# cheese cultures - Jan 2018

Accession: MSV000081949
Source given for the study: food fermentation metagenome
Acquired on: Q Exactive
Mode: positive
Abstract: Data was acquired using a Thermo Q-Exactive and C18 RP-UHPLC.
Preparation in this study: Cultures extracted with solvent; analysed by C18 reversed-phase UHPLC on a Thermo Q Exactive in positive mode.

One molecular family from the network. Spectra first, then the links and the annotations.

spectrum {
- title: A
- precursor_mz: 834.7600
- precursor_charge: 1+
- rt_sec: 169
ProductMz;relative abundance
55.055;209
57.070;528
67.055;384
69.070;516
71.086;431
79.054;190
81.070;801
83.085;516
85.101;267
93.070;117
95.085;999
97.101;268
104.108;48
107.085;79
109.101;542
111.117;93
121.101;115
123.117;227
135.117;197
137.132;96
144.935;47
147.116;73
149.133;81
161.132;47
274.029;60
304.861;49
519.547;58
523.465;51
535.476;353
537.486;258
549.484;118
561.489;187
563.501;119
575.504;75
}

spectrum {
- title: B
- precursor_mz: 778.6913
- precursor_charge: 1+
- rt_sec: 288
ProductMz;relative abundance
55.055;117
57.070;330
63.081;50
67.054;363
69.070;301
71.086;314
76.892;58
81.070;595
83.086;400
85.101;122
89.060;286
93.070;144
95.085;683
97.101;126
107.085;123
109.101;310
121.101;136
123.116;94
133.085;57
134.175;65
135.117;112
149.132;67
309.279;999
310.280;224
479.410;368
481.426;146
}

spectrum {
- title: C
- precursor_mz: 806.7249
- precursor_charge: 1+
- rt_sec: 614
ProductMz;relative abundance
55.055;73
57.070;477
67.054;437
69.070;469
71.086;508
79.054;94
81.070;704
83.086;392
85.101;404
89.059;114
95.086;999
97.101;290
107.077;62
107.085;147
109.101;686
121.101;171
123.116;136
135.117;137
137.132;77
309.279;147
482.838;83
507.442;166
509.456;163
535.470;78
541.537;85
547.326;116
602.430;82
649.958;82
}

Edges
C to A: +28.035, +C2H4
B to C: +28.034, +C2H4

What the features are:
A: Ion formula probably C52H100NO6+.
C: Ion formula probably C50H96NO6+.
B: Ion C48H92NO6+, likely [M+NH4]+ of C48H88O6; structure open. Class: Glycerolipids. (p = 0.99)
